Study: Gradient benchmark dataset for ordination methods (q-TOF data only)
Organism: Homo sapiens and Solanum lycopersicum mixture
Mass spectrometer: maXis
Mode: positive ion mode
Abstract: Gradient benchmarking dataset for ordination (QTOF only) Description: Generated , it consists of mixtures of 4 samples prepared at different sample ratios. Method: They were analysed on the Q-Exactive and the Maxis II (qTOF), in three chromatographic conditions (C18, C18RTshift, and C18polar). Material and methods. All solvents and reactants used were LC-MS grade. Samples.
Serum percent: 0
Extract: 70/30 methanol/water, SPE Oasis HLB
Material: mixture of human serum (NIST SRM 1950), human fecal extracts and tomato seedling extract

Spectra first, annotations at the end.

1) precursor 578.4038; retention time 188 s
{"mz": [578.4046, 255.2099, 560.3933, 161.1321, 561.3961, 435.2728, 256.2130, 273.2206, 147.1163, 114.0911, 126.1272, 436.2765, 159.1169, 145.1008], "intensity": [100, 16, 12, 5, 4, 4, 3, 2, 2, 2, 1, 1, 1, 1], "ion": ["C33H56NO7+ (precursor)", "C19H27+", "C33H54NO6+ loss of H2O", "C12H17+", "", "C25H39O6+", "", "C19H29O+", "C11H15+", "C6H12NO+", "C8H16N+", "", "C12H15+", "C11H13+"]}
2) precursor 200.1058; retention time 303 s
{"mz": [109.0526, 106.0642, 108.0462, 185.0825, 198.0909, 107.0731, 110.0573, 154.0611, 129.0680, 167.0735, 180.0807, 184.0791, 170.0917, 153.0697], "intensity": [100, 14, 14, 11, 9, 9, 8, 6, 5, 5, 5, 4, 4, 4], "ion": ["C6H7NO+•", "C7H8N+ loss of C6H6O", "", "C12H11NO+•", "", "", "", "", "", "", "", "", "", "C12H9+ loss of CH5NO"]}
3) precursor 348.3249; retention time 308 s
{"mz": [256.2633, 91.0542, 119.0849, 348.3266, 175.0865, 257.2665, 149.0700, 221.0929, 187.0771, 103.0573, 120.0883, 176.0923, 332.1024, 219.1042], "intensity": [100, 54, 52, 52, 16, 16, 10, 9, 9, 8, 8, 6, 6, 6], "ion": ["C16H34NO+ loss of C7H8", "C7H7+", "C9H11+", "C23H42NO+ (precursor)", "", "", "", "", "", "", "", "", "", ""]}
4) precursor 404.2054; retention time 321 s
{"mz": [105.0700, 121.0637, 91.0516, 103.0563, 111.0440, 117.9590, 133.9723, 106.0714, 129.0553, 185.0116, 135.9689, 185.1373, 104.0635, 147.1166], "intensity": [100, 69, 19, 11, 10, 8, 7, 6, 6, 6, 6, 6, 6, 5], "ion": ["C8H9+", "C8H9O+", "", "", "C6H7O2+", "", "", "", "", "", "", "", "", "C11H15+"]}
5) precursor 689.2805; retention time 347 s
{"mz": [689.2792, 658.2613, 659.2531, 657.2527, 671.2673, 672.2735, 673.2708, 660.2682, 557.1999, 556.1954, 602.0267, 674.2644, 630.2370, 631.2371], "intensity": [100, 23, 19, 12, 12, 9, 8, 6, 5, 5, 4, 4, 4, 3], "ion": ["C38H35F2N8O3+ (precursor)", "C37H32F2N8O2+•", "", "C37H31F2N8O2+ loss of CH4O", "C38H33F2N8O2+ loss of H2O", "C38H34F2N8O2+•", "", "", "", "", "", "", "", "C35H29F2N8O2+ loss of C3H6O"]}
6) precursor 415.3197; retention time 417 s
{"mz": [397.3091, 119.0856, 398.3141, 145.1005, 159.1170, 255.2071, 173.1324, 213.1647, 199.1476, 105.0704, 107.0875, 227.1790, 241.1928, 254.2019], "intensity": [100, 31, 31, 30, 24, 23, 22, 21, 21, 19, 19, 19, 16, 15], "ion": ["C27H41O2+ loss of H2O", "C9H11+", "", "C11H13+", "C12H15+", "", "C13H17+", "", "C15H19+", "C8H9+", "", "C17H23+", "", "C19H26+•"]}
7) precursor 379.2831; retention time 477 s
{"mz": [95.0856, 131.0858, 109.1006, 107.0841, 145.1012, 119.0838, 133.0997, 185.1322, 93.0684, 301.2520, 121.0994, 113.0621, 171.1166, 163.1470], "intensity": [100, 58, 56, 47, 41, 39, 33, 33, 33, 33, 31, 30, 30, 29], "ion": ["C7H11+", "C10H11+", "C8H13+", "", "C11H13+", "", "", "C14H17+", "", "C21H33O+ loss of C2H6O3", "", "", "C13H15+", "C12H19+"]}
8) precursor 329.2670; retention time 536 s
{"mz": [95.0855, 109.1014, 121.1006, 93.0700, 107.0856, 135.1172, 81.0684, 295.1961, 149.1306, 123.1158, 79.0563, 97.1024, 233.2260, 163.1486], "intensity": [100, 60, 33, 29, 19, 15, 13, 11, 10, 9, 9, 6, 6, 6], "ion": ["C7H11+", "C8H13+", "C9H13+", "C7H9+", "C8H11+", "C10H15+", "", "", "", "C9H15+", "", "", "C17H29+ loss of C2H8O4", "C12H19+"]}
9) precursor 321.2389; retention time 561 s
{"mz": [321.2383, 95.0857, 105.0688, 121.1006, 113.0581, 109.1016, 135.1175, 119.0853, 93.0699, 133.0986, 107.0856, 91.0557, 87.0459, 149.1329], "intensity": [100, 77, 77, 55, 42, 38, 35, 34, 29, 29, 26, 23, 15, 14], "ion": ["C18H34NaO3+ (precursor)", "C7H11+", "C8H9+", "C9H13+", "", "C8H13+", "", "C9H11+", "C7H9+", "", "C8H11+", "", "", "C11H17+"]}
10) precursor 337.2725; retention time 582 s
{"mz": [105.0698, 119.0849, 95.0855, 109.1005, 121.1019, 91.0547, 133.1003, 93.0706, 135.1161, 107.0844, 147.1150, 145.1007, 177.1644, 131.0853], "intensity": [100, 83, 78, 78, 76, 74, 69, 68, 56, 52, 40, 39, 23, 21], "ion": ["C8H9+", "C9H11+", "C7H11+", "C8H13+", "", "C7H7+", "C10H13+", "C7H9+", "C10H15+", "C8H11+", "", "C11H13+", "", "C10H11+"]}
11) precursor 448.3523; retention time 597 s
{"mz": [191.1058, 164.0825, 189.0905, 192.1089, 152.0818, 151.0733, 165.0876], "intensity": [100, 28, 15, 13, 12, 5, 5], "ion": ["C12H15O2+", "C10H12O2+•", "C12H13O2+", "", "C7H10N3O+", "", ""]}
12) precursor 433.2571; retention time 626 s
{"mz": [151.0751, 433.2578, 373.2380, 95.0902, 152.0772, 97.1008, 374.2320, 93.0707, 121.0946, 191.1105, 165.0909, 255.0684, 205.1236, 135.0792], "intensity": [100, 67, 28, 18, 10, 9, 8, 8, 8, 7, 7, 7, 6, 6], "ion": ["C9H11O2+", "C25H37O6+ (precursor)", "C23H33O4+ loss of C2H4O2", "", "", "C7H13+", "", "", "", "", "C10H13O2+", "", "", "C9H11O+"]}
13) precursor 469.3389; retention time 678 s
{"mz": [188.0713, 159.0919, 146.0597, 205.0983, 189.0734, 144.0796, 132.0772, 351.2239, 469.3406, 170.0604, 183.0462, 203.1812, 130.0643, 99.0824], "intensity": [100, 24, 24, 14, 12, 8, 7, 6, 6, 5, 5, 5, 5, 4], "ion": ["", "C10H11N2+", "C9H8NO+", "", "", "C10H10N+", "", "", "C29H45N2O3+ (precursor)", "C11H8NO+", "", "", "C9H8N+", ""]}
14) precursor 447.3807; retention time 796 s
{"mz": [165.0903, 164.0834, 166.0943, 428.3635, 205.1220, 137.0960], "intensity": [100, 14, 11, 8, 6, 6], "ion": ["C10H13O2+", "C10H12O2+•", "", "", "C13H17O2+", "C9H13O+"]}

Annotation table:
1 (578.4038): Composition C33H56NO7+; not identified further. Class: Steroids and steroid derivatives.
2 (200.1058): Ion C13H14NO+, likely [M+H]+ of C13H13NO; structure open. Class: Benzene and substituted derivatives.
3 (348.3249): Composition C23H42NO+; not identified further. Class: Benzene and substituted derivatives.
4 (404.2054): Composition C22H30NO6+; not identified further. Another ion of the same compound would help confirm this.
5 (689.2805): Best formula C38H34F2N8O3 as [M+H]+; not identified further.
6 (415.3197): Neutral formula C27H46O5 ([M+H-2H2O]+); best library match trihydroxycholestanoic acid, SMILES CC(CCCC(C)C1CCC2C3C(O)CC4CC(O)CCC4(C)C3CC(O)C12C)C(=O)O. Class: Steroids and steroid derivatives.
7 (379.2831): Composition C23H39O4+; not identified further.
8 (329.2670): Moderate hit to 1,2-dihydroxyheptadec-16-en-4-yl acetate, OCC(O)CC(CCCCCCCCCCCC=C)OC(C)=O; C19H36O4 as [M+H]+. The formula is firmer than the structure. The isomer Avocadene 2-acetate fits about as well. Belongs to Fatty Acyls.
9 (321.2389): Composition C18H34NaO3+; not identified further.
Ranked candidates for C18H34O3 [M+Na]+: rosaprostol, CCCCCCC1CCC(O)C1CCCCCCC(=O)O 0.06 | something else 0.94
10 (337.2725): Composition C21H37O3+; not identified further.
11 (448.3523): Ion C26H46N3O3+; neutral C26H45N3O3, RDBE 6; structure open.
12 (433.2571): Composition C25H37O6+; not identified further.
13 (469.3389): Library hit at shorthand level: FA 18:1 amide of tryptophan | C29H44N2O3 | [M+H]+. Belongs to N-acyl amide.
14 (447.3807): C29H51O3+ fits the precursor and fragments; [M+H]+ of C29H50O3. Structure not assigned.
